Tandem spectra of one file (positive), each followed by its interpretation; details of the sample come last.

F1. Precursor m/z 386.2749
{x: 86.097; height: 177 | x: 87.045; height: 119; label: C4H7O2+ | x: 89.060; height: 1000; label: C4H9O2+ | x: 99.045; height: 65; label: C5H7O2+ | x: 123.081; height: 67; label: C8H11O+ | x: 133.086; height: 323 | x: 137.060; height: 161; label: C8H9O2+ | x: 163.075; height: 83; label: C10H11O2+ | x: 177.112; height: 369; label: C8H17O4+ | x: 235.154; height: 63}
Call: C17H40NO8+; most likely C17H36O8 as [M+NH4]+. No structure assigned. Estimated probability 0.90. Observed at 2.6 min.
Candidates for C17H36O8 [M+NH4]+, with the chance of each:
- CC(O)COC(C)COC(C)COCCOCCOCCOCCO (in silico) 0.07
- CC(CO)OCC(C)OCC(C)OCCOCCOCCOCCO (in silico) 0.06
- not listed 0.87

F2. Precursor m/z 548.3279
{x: 87.045; height: 90; label: C4H7O2+ | x: 89.060; height: 1000; label: C4H9O2+ | x: 90.063; height: 56 | x: 117.055; height: 57; label: C5H9O3+ | x: 133.086; height: 697 | x: 134.089; height: 48 | x: 177.112; height: 225; label: C8H17O4+ | x: 205.107; height: 135; label: C9H17O5+ | x: 221.138; height: 41; label: C10H21O5+ | x: 503.306; height: 50; label: C22H47O12+}
Call: C23H50NO13+; most likely C23H46O13 as [M+NH4]+. No structure assigned. Estimated probability 0.99. Observed at 2.6 min.
Candidates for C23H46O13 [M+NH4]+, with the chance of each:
- O=C(O)CCOCCOCCOCCOCCOCCOCCOCCOCCOCCOCCO 0.20
- COC(=O)COCCOCCOCCOCCOCCOCCOCCOCCOCCOCCO 0.12
- O=COCCOCCOCCOCCOCCOCCOCCOCCOCCOCCOCCO (in silico) 0.11
- not listed 0.57

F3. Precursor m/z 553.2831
{x: 86.097; height: 9 | x: 137.060; height: 32; label: C8H9O2+ | x: 181.049; height: 121; label: C9H9O4+ | x: 199.060; height: 6; label: C9H11O5+ | x: 219.101; height: 6; label: C13H15O3+ | x: 325.092; height: 5 | x: 343.104; height: 5 | x: 507.277; height: 24; label: C22H44NaO11+ | x: 508.281; height: 7 | x: 553.283; height: 1000; label: precursor}
Call: C23H46NaO13+; most likely C23H46O13 as [M+Na]+. No structure assigned. This ion alone may not settle the call. Estimated probability 0.92. Observed at 2.6 min.

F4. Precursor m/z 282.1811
{x: 99.044; height: 116; label: C5H7O2+ | x: 110.072; height: 1000; label: C5H8N3+ histidine immonium | x: 111.075; height: 59 | x: 156.077; height: 869; label: C6H10N3O2+ (*NC(Cc1c[nH]cn1)C(=O)O) | x: 157.081; height: 61 | x: 236.176; height: 118; label: C13H22N3O+ | x: 264.171; height: 46; label: C14H22N3O2+ | x: 282.181; height: 321; label: precursor}
Call: [M+H]+ of C14H23N3O3; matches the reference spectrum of [nH]1cnc(CC(NC(=O)CCCCCCC)C(=O)O)c1. Stereochemistry is not determined. Observed at 2.7 min.

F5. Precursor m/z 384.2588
{x: 85.065; height: 177; label: C5H9O+ | x: 87.045; height: 364; label: C4H7O2+ | x: 89.060; height: 1000; label: C4H9O2+ | x: 90.064; height: 55 | x: 99.045; height: 61; label: C5H7O2+ | x: 129.091; height: 226; label: C7H13O2+ | x: 133.086; height: 618 | x: 173.117; height: 126; label: C9H17O3+ | x: 177.112; height: 152; label: C8H17O4+ | x: 367.233; height: 154; label: C17H35O8+}
Call: C17H38NO8+; most likely C17H34O8 as [M+NH4]+. No structure assigned. Estimated probability 0.94. Observed at 2.7 min.
Candidates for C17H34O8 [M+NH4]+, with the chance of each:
- C=CCOCCOCCOCCOCCOCCOCCOCCO 0.25
- 1,4,7,10,13,16,19,22-octaoxacyclopentacosane, C1COCCOCCOCCOCCOCCOCCOCCOC1 0.05
- not listed 0.70

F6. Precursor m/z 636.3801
{x: 87.045; height: 128; label: C4H7O2+ | x: 89.060; height: 1000; label: C4H9O2+ | x: 90.063; height: 49 | x: 117.055; height: 64; label: C5H9O3+ | x: 131.070; height: 48 | x: 133.086; height: 714 | x: 134.089; height: 49 | x: 177.112; height: 215; label: C8H17O4+ | x: 205.107; height: 161; label: C9H17O5+ | x: 221.138; height: 42; label: C10H21O5+}
Call: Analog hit: HO-PEG13-OH | OCCOCCOCCOCCOCCOCCOCCOCCOCCOCCOCCOCCOCCO | [M+NH4]+ | delta +27.9949 | +CO. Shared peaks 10, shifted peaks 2. Likely C27H54O15, observed as [M+NH4]+. The scaffold is a hypothesis. Observed at 2.8 min.

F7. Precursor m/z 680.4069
{x: 87.045; height: 144; label: C4H7O2+ | x: 89.060; height: 1000; label: C4H9O2+ | x: 90.063; height: 49 | x: 117.055; height: 61; label: C5H9O3+ | x: 117.091; height: 44; label: C6H13O2+ | x: 131.070; height: 53; label: C6H11O3+ | x: 133.086; height: 666 | x: 134.089; height: 45 | x: 177.112; height: 202; label: C8H17O4+ | x: 205.107; height: 165; label: C9H17O5+}
Call: C29H62NO16+; most likely C29H58O16 as [M+NH4]+. No structure assigned. Class: Carboxylic acids and derivatives. Estimated probability 0.84. Observed at 2.8 min.
Candidates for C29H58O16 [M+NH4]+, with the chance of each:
- O=C(O)CCOCCOCCOCCOCCOCCOCCOCCOCCOCCOCCOCCOCCOCCO 0.21
- COC(=O)COCCOCCOCCOCCOCCOCCOCCOCCOCCOCCOCCOCCOCCO 0.11
- O=COCCOCCOCCOCCOCCOCCOCCOCCOCCOCCOCCOCCOCCOCCO (in silico) 0.04
- not listed 0.64

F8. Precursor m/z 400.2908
{x: 83.086; height: 116; label: C6H11+ | x: 89.060; height: 722; label: C4H9O2+ | x: 133.086; height: 1000 | x: 134.089; height: 93 | x: 177.112; height: 85; label: C8H17O4+ | x: 191.128; height: 131; label: C9H19O4+ | x: 283.175; height: 180; label: C12H27O7+ | x: 330.110; height: 61 | x: 365.253; height: 64; label: C18H37O7+ | x: 383.263; height: 71; label: C18H39O8+}
Call: C18H42NO8+; most likely C18H38O8 as [M+NH4]+. No structure assigned. Class: Organooxygen compounds. Estimated probability 0.99. Observed at 2.8 min.

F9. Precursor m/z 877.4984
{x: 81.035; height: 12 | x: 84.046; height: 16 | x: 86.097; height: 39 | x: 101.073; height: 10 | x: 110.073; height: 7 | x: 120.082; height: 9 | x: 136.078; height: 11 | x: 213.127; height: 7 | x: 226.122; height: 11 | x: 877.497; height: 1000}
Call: Not annotated. Observed at 2.8 min.

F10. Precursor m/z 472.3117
{x: 85.065; height: 213; label: C5H9O+ | x: 87.045; height: 463; label: C4H7O2+ | x: 89.060; height: 1000; label: C4H9O2+ | x: 102.092; height: 66 | x: 117.091; height: 64; label: C6H13O2+ | x: 129.091; height: 304; label: C7H13O2+ | x: 133.086; height: 667 | x: 173.117; height: 153; label: C9H17O3+ | x: 177.112; height: 204; label: C8H17O4+ | x: 455.285; height: 101; label: C21H43O10+}
Call: C21H46NO10+; most likely C21H42O10 as [M+NH4]+. No structure assigned. Class: Organooxygen compounds. Estimated probability 0.95. Observed at 2.9 min.
Candidates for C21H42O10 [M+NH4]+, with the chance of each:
- C=CCOCCOCCOCCOCCOCCOCCOCCOCCOCCO 0.46
- not listed 0.54

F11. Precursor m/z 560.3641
{x: 85.065; height: 221; label: C5H9O+ | x: 87.045; height: 505; label: C4H7O2+ | x: 89.060; height: 1000; label: C4H9O2+ | x: 90.063; height: 48 | x: 117.091; height: 82; label: C6H13O2+ | x: 129.091; height: 320; label: C7H13O2+ | x: 133.086; height: 639 | x: 173.117; height: 151; label: C9H17O3+ | x: 177.112; height: 197; label: C8H17O4+ | x: 543.337; height: 55; label: C25H51O12+}
Call: C25H54NO12+; most likely C25H50O12 as [M+NH4]+. No structure assigned. Estimated probability 0.95. Observed at 3.0 min.
Candidates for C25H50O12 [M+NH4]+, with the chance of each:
- C=CCOCCOCCOCCOCCOCCOCCOCCOCCOCCOCCOCCO 0.44
- CC(C)(C)OC(=O)CCOCCOCCOCCOCCOCCOCCOCCOCCOCCO 0.05
- C=C(C)OCCOCCOCCOCCOCCOCCOCCOCCOCCOCCOCCO (in silico) 0.03
- not listed 0.48

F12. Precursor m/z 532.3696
{x: 83.086; height: 192 | x: 87.045; height: 134; label: C4H7O2+ | x: 89.060; height: 1000; label: C4H9O2+ | x: 133.086; height: 690 | x: 134.089; height: 51 | x: 177.112; height: 280; label: C8H17O4+ | x: 221.138; height: 45; label: C10H21O5+ | x: 283.175; height: 45 | x: 415.253; height: 118 | x: 497.332; height: 61}
Call: Level 3: related to the [M+NH4]+ ion of dodecaethylene glycol, OCCOCCOCCOCCOCCOCCOCCOCCOCCOCCOCCOCCO, with -O2 (-31.9898 Da). 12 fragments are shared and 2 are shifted. That gives C24H50O11 ([M+NH4]+). Treat the relationship as a lead only. Observed at 3.1 min.

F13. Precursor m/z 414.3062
{x: 87.045; height: 65; label: C4H7O2+ | x: 89.060; height: 1000; label: C4H9O2+ | x: 90.063; height: 48 | x: 117.091; height: 52; label: C6H13O2+ | x: 125.096; height: 58; label: C8H13O+ | x: 133.086; height: 95 | x: 147.102; height: 318; label: C7H15O3+ | x: 205.143; height: 112; label: C10H21O4+ | x: 209.117; height: 56; label: C12H17O3+ | x: 397.279; height: 50; label: C19H41O8+}
Call: C19H44NO8+; most likely C19H40O8 as [M+NH4]+. No structure assigned. Estimated probability 0.92. Observed at 3.1 min.

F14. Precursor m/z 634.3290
{x: 85.029; height: 985; label: C4H5O2+ | x: 87.045; height: 290; label: C4H7O2+ | x: 89.060; height: 321; label: C4H9O2+ | x: 97.029; height: 240; label: C5H5O2+ | x: 109.029; height: 93; label: C6H5O2+ | x: 127.039; height: 457; label: C6H7O3+ | x: 133.086; height: 196 | x: 145.049; height: 1000; label: C6H9O4+ | x: 163.060; height: 311; label: C6H11O5+ | x: 325.113; height: 90; label: C12H21O10+}
Call: C26H52NO16+; most likely C26H48O16 as [M+NH4]+. No structure assigned. Estimated probability 0.99. Observed at 3.1 min.
Candidates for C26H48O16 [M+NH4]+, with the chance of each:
- CCCCCCCCOC1OC(COC2OC(COC3OC(CO)C(O)C(O)C3O)C(O)C(O)C2O)C(O)C(O)C1O 0.09
- CCCCCCCCOC1OC(COC2OC(CO)C(O)C(O)C2O)C(O)C(OC2OC(CO)C(O)C(O)C2O)C1O 0.07
- CCCCCCCCOC1OC(CO)C(OC2OC(CO)C(OC3OC(CO)C(O)C(O)C3O)C(O)C2O)C(O)C1O 0.04
- not listed 0.80

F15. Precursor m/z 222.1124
{x: 82.066; height: 417; label: C5H8N+ | x: 94.066; height: 182; label: C6H8N+ | x: 95.050; height: 112; label: C6H7O+ | x: 110.060; height: 489; label: C6H8NO+ | x: 113.060; height: 162; label: C6H9O2+ | x: 138.055; height: 1000; label: C7H8NO2+ | x: 148.112; height: 348; label: C10H14N+ | x: 194.117; height: 904; label: C11H16NO2+ | x: 195.121; height: 145 | x: 222.112; height: 130; label: precursor}
Call: The ion is C12H16NO3+. Estimated probability 0.99. Observed at 3.1 min.

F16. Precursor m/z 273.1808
{x: 83.061; height: 126; label: C4H7N2+ | x: 84.045; height: 211; label: C4H6NO+ | x: 101.071; height: 78; label: C4H9N2O+ | x: 127.112; height: 73; label: C8H15O+ (*C(=O)CCCCCCC) | x: 129.066; height: 372; label: C5H9N2O2+ | x: 130.050; height: 1000; label: C5H8NO3+ (*C(CCC(N)=O)C(=O)O) | x: 131.053; height: 62 | x: 144.138; height: 127; label: C8H18NO+ (*NC(=O)CCCCCCC) | x: 147.076; height: 349; label: C5H11N2O3+ (*NC(CCC(N)=O)C(=O)O)}
Call: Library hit: CCCCCCCC(=O)NC(CCC(N)=O)C(=O)O; C13H24N2O4; [M+H]+. Observed at 3.1 min.

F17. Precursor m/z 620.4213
{x: 83.086; height: 208 | x: 87.045; height: 173; label: C4H7O2+ | x: 89.060; height: 1000; label: C4H9O2+ | x: 117.091; height: 44; label: C6H13O2+ | x: 131.070; height: 52; label: C6H11O3+ | x: 133.086; height: 703 | x: 134.089; height: 48 | x: 177.112; height: 243; label: C8H17O4+ | x: 221.138; height: 46; label: C10H21O5+ | x: 503.306; height: 68; label: C22H47O12+}
Call: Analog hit: dodecaethylene glycol | OCCOCCOCCOCCOCCOCCOCCOCCOCCOCCOCCOCCO | [M+NH4]+ | delta +56.0626 | +C4H8. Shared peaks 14, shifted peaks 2. Likely C28H58O13, observed as [M+NH4]+. Treat the relationship as a lead only. Observed at 3.2 min.

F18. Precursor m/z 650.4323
{x: 87.045; height: 112; label: C4H7O2+ | x: 87.081; height: 180; label: C5H11O+ | x: 89.060; height: 1000; label: C4H9O2+ | x: 90.064; height: 47 | x: 117.091; height: 84; label: C6H13O2+ | x: 131.107; height: 286; label: C7H15O2+ | x: 133.086; height: 469 | x: 175.133; height: 108; label: C9H19O3+ | x: 177.112; height: 142; label: C8H17O4+}
Call: C29H64NO14+; most likely C29H60O14 as [M+NH4]+. No structure assigned. Estimated probability 0.73. Observed at 3.2 min.
Candidates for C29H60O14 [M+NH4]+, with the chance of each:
- CCCOCCOCCOCCOCCOCCOCCOCCOCCOCCOCCOCCOCCOCCO (in silico) 0.09
- CC(C)OCCOCCOCCOCCOCCOCCOCCOCCOCCOCCOCCOCCOCCO (in silico) 0.06
- not listed 0.85

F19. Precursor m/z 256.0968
{x: 165.070; height: 96; label: C13H9+ | x: 180.081; height: 42; label: C13H10N+ | x: 182.096; height: 720; label: C13H12N+ | x: 183.100; height: 126 | x: 210.091; height: 379; label: C14H12NO+ | x: 211.095; height: 73 | x: 228.102; height: 1000; label: C14H14NO2+ | x: 229.105; height: 204 | x: 256.097; height: 44; label: precursor}
Call: The ion is C15H14NO3+. Estimated probability 0.99. Observed at 3.2 min.

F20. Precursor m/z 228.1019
{x: 81.070; height: 37; label: C6H9+ | x: 95.050; height: 70; label: C6H7O+ | x: 109.102; height: 74 | x: 123.081; height: 32; label: C8H11O+ | x: 151.112; height: 37 | x: 165.070; height: 81; label: C13H9+ | x: 180.081; height: 47; label: C13H10N+ | x: 182.096; height: 771; label: C13H12N+ | x: 183.100; height: 143 | x: 228.102; height: 1000; label: precursor}
Call: Ion formula probably C14H14NO2+. Estimated probability 0.77. May be an in-source fragment of F19. Observed at 3.2 min.

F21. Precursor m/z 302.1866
{x: 94.066; height: 65; label: C6H8N+ | x: 95.061; height: 233; label: C5H7N2+ | x: 137.060; height: 110; label: C8H9O2+ | x: 164.143; height: 89; label: C11H18N+ | x: 176.118; height: 163; label: C10H14N3+ | x: 176.143; height: 107; label: C12H18N+ | x: 188.118; height: 239; label: C11H14N3+ | x: 258.196; height: 1000; label: C16H24N3+ | x: 259.199; height: 213 | x: 302.186; height: 173; label: precursor}
Call: Best formula C17H23N3O2 as [M+H]+; not identified further. Observed at 3.3 min.

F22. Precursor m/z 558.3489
{x: 87.045; height: 92; label: C4H7O2+ | x: 89.060; height: 255; label: C4H9O2+ | x: 99.044; height: 75; label: C5H7O2+ | x: 107.086; height: 67; label: C8H11+ | x: 125.096; height: 125; label: C8H13O+ | x: 133.086; height: 162 | x: 215.128; height: 1000; label: C11H19O4+ | x: 216.131; height: 135 | x: 259.154; height: 119; label: C13H23O5+ | x: 303.180; height: 101; label: C15H27O6+}
Call: C25H52NO12+; most likely C25H48O12 as [M+NH4]+. No structure assigned. Estimated probability 0.93. Observed at 3.4 min.
Candidates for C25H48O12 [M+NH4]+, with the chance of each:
- O=C(O)CCCCCCCC(=O)OCCOCCOCCOCCOCCOCCOCCOCCO (in silico) 0.09
- O=C(CCCCCCCC(=O)OCCOCCOCCOCCO)OCCOCCOCCOCCO (in silico) 0.04
- not listed 0.87

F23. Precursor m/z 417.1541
{x: 99.044; height: 301; label: C5H7O2+ | x: 125.096; height: 139; label: C8H13O+ | x: 131.049; height: 133; label: C9H7O+ | x: 167.070; height: 1000; label: C9H11O3+ | x: 173.060; height: 236; label: C11H9O2+ | x: 181.049; height: 595; label: C9H9O4+ | x: 191.070; height: 680; label: C11H11O3+ | x: 205.086; height: 179; label: C12H13O3+ | x: 330.109; height: 196; label: C18H18O6+• | x: 417.151; height: 157; label: precursor}
Call: The ion is C22H25O8+. Estimated probability 0.96. Observed at 3.5 min.

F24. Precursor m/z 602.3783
{x: 87.045; height: 149; label: C4H7O2+ | x: 89.060; height: 289; label: C4H9O2+ | x: 99.044; height: 65; label: C5H7O2+ | x: 125.096; height: 114; label: C8H13O+ | x: 133.086; height: 180 | x: 215.128; height: 1000; label: C11H19O4+ | x: 216.131; height: 145 | x: 259.154; height: 161; label: C13H23O5+ | x: 303.180; height: 122; label: C15H27O6+ | x: 347.207; height: 57}
Call: C27H56NO13+; most likely C27H52O13 as [M+NH4]+. No structure assigned. Estimated probability 0.94. Observed at 3.5 min.
Candidates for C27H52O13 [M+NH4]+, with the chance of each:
- O=C(O)CCCCCCCC(=O)OCCOCCOCCOCCOCCOCCOCCOCCOCCO (in silico) 0.15
- O=C(CCCCCCCC(=O)OCCOCCOCCOCCOCCO)OCCOCCOCCOCCO (in silico) 0.07
- not listed 0.78

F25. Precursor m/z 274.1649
{x: 81.071; height: 114; label: C6H9+ | x: 84.045; height: 385; label: C4H6NO+ | x: 95.086; height: 218; label: C7H11+ | x: 102.055; height: 306; label: C4H8NO2+ | x: 109.101; height: 162; label: C8H13+ | x: 119.086; height: 105; label: C9H11+ | x: 127.112; height: 131; label: C8H15O+ (*C(=O)CCCCCCC) | x: 130.050; height: 1000; label: C5H8NO3+ | x: 148.060; height: 972; label: C5H10NO4+ (*NC(CCC(=O)O)C(=O)O) | x: 176.047; height: 156}
Call: [M+H]+, C13H23NO5, CCCCCCCC(=O)NC(CCC(=O)O)C(=O)O, Glu-C8:0 [level 2]. Observed at 3.5 min.

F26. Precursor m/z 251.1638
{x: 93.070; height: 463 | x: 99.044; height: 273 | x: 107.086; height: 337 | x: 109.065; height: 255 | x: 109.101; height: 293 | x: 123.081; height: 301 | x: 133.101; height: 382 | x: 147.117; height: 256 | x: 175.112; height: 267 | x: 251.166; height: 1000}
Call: No annotation. Observed at 3.5 min.

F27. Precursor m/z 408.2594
{x: 83.086; height: 546; label: C6H11+ | x: 111.081; height: 415; label: C7H11O+ | x: 125.096; height: 570; label: C8H13O+ | x: 175.097; height: 538; label: C8H15O4+ | x: 189.112; height: 379; label: C9H17O4+ | x: 203.127; height: 458; label: C10H19O4+ | x: 217.143; height: 631; label: C11H21O4+ | x: 231.122; height: 518; label: C11H19O5+ | x: 245.138; height: 716; label: C12H21O5+ | x: 373.222; height: 1000; label: C19H33O7+}
Call: C19H38NO8+; most likely C19H34O8 as [M+NH4]+. No structure assigned. Estimated probability 0.99. Observed at 3.6 min.

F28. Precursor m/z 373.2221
{x: 83.086; height: 311; label: C6H11+ | x: 93.070; height: 122; label: C7H9+ | x: 97.102; height: 175; label: C7H13+ | x: 99.044; height: 117; label: C5H7O2+ | x: 107.087; height: 140 | x: 111.081; height: 158; label: C7H11O+ | x: 125.096; height: 274; label: C8H13O+ | x: 189.115; height: 128 | x: 198.185; height: 183 | x: 373.220; height: 1000; label: precursor}
Call: The ion is C19H33O7+. This ion alone may not settle the call. Estimated probability 0.94. Observed at 3.6 min.

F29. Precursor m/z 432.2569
{x: 97.102; height: 216; label: C7H13+ | x: 107.086; height: 245; label: C8H11+ | x: 125.096; height: 456; label: C8H13O+ | x: 135.080; height: 214; label: C9H11O+ | x: 153.091; height: 187; label: C9H13O2+ | x: 170.118; height: 1000; label: C9H16NO2+ | x: 189.112; height: 221; label: C9H17O4+ | x: 227.128; height: 414; label: C12H19O4+ | x: 245.138; height: 195; label: C12H21O5+ | x: 414.249; height: 277; label: C21H36NO7+}
Call: C21H38NO8+; most likely C21H37NO8 as [M+H]+. No structure assigned. Estimated probability 0.91. Observed at 3.6 min.

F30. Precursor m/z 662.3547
{x: 85.029; height: 1000; label: C4H5O2+ | x: 89.060; height: 119; label: C4H9O2+ | x: 91.039; height: 75; label: C3H7O3+ | x: 97.029; height: 270; label: C5H5O2+ | x: 109.029; height: 81; label: C6H5O2+ | x: 127.039; height: 444; label: C6H7O3+ | x: 145.050; height: 925; label: C6H9O4+ | x: 146.053; height: 74 | x: 163.060; height: 240; label: C6H11O5+ | x: 325.113; height: 77; label: C12H21O10+}
Call: C28H56NO16+; most likely C28H52O16 as [M+NH4]+. No structure assigned. Estimated probability 0.90. Observed at 3.7 min.

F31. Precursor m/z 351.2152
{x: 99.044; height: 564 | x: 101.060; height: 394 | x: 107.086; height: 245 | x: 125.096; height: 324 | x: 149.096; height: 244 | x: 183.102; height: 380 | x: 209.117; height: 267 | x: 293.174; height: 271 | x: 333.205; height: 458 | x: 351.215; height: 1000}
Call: No confident match or formula. Observed at 3.7 min.

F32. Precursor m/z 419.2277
{x: 83.086; height: 668; label: C6H11+ | x: 97.102; height: 519; label: C7H13+ | x: 125.096; height: 832; label: C8H13O+ | x: 175.096; height: 743; label: C8H15O4+ | x: 189.112; height: 868; label: C9H17O4+ | x: 213.112; height: 822; label: C11H17O4+ | x: 227.128; height: 1000; label: C12H19O4+ | x: 231.122; height: 851; label: C11H19O5+ | x: 245.138; height: 952; label: C12H21O5+ | x: 401.217; height: 524; label: C20H33O8+}
Call: The ion is C20H35O9+. This ion alone may not settle the call. Estimated probability 0.93. Observed at 3.7 min.

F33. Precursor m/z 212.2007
{x: 81.070; height: 90; label: C6H9+ | x: 83.086; height: 125; label: C6H11+ | x: 85.065; height: 58; label: C5H9O+ | x: 95.086; height: 125; label: C7H11+ | x: 99.044; height: 72 | x: 111.081; height: 85; label: C7H11O+ | x: 135.117; height: 66; label: C10H15+ | x: 155.143; height: 76; label: C10H19O+ | x: 175.097; height: 72 | x: 212.201; height: 1000; label: precursor}
Call: The ion is C13H26NO+. Estimated probability 0.97. Observed at 3.8 min.

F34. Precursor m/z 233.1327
{x: 91.055; height: 411; label: C7H7+ | x: 105.070; height: 244; label: C8H9+ | x: 107.086; height: 54; label: C8H11+ | x: 117.070; height: 169; label: C9H9+ | x: 155.085; height: 87; label: C12H11+ | x: 175.112; height: 67 | x: 191.085; height: 128; label: C15H11+ | x: 205.101; height: 110; label: C16H13+ | x: 218.109; height: 144; label: C17H14+• | x: 233.133; height: 1000; label: precursor}
Call: The ion is C18H17+. Estimated probability 1.00. Observed at 3.8 min.

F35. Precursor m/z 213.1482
{x: 79.055; height: 288; label: C6H7+ | x: 81.070; height: 1000; label: C6H9+ | x: 83.086; height: 344; label: C6H11+ | x: 93.070; height: 657; label: C7H9+ | x: 95.086; height: 406; label: C7H11+ | x: 107.086; height: 401; label: C8H11+ | x: 133.101; height: 321 | x: 135.117; height: 292; label: C10H15+ | x: 149.132; height: 539; label: C11H17+ | x: 159.117; height: 284; label: C12H15+}
Call: The ion is C12H21O3+. Estimated probability 1.00. Observed at 3.8 min.

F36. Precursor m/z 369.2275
{x: 81.070; height: 423; label: C6H9+ | x: 83.086; height: 383; label: C6H11+ | x: 89.060; height: 317; label: C4H9O2+ | x: 95.086; height: 451; label: C7H11+ | x: 97.102; height: 621; label: C7H13+ | x: 107.086; height: 365; label: C8H11+ | x: 125.096; height: 960; label: C8H13O+ | x: 153.091; height: 346; label: C9H13O2+ | x: 189.112; height: 821; label: C9H17O4+ | x: 369.229; height: 1000; label: precursor}
Call: The ion is C20H33O6+. Estimated probability 1.00. Observed at 3.8 min.

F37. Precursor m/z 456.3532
{x: 81.071; height: 208; label: C6H9+ | x: 83.086; height: 556; label: C6H11+ | x: 89.060; height: 1000; label: C4H9O2+ | x: 95.086; height: 213; label: C7H11+ | x: 97.102; height: 254; label: C7H13+ | x: 99.044; height: 236; label: C5H7O2+ | x: 109.102; height: 207; label: C8H13+ | x: 125.096; height: 248; label: C8H13O+ | x: 133.086; height: 659 | x: 421.315; height: 351; label: C22H45O7+}
Call: C22H50NO8+; most likely C22H46O8 as [M+NH4]+. No structure assigned. Estimated probability 0.96. Observed at 3.9 min.
Candidates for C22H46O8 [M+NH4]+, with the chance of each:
- CCCCCCCCC(O)COCCOCCOCCOCCOCCOCCO 0.21
- OCCCCCCCCCCOCCOCCOCCOCCOCCOCCO (in silico) 0.04
- not listed 0.75

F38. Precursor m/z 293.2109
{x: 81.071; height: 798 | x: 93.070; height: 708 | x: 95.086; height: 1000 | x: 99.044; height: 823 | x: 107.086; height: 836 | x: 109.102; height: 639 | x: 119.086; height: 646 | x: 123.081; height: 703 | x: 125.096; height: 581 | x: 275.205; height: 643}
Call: Unknown. Observed at 3.9 min.

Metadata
Source given for the study: environmental samples
Instrument: Q-Exactive
Preparation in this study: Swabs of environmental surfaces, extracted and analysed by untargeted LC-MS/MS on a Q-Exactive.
Setting: human habitat
Material: environmental swab
Study: MS Human Habitat Group 2
Keywords: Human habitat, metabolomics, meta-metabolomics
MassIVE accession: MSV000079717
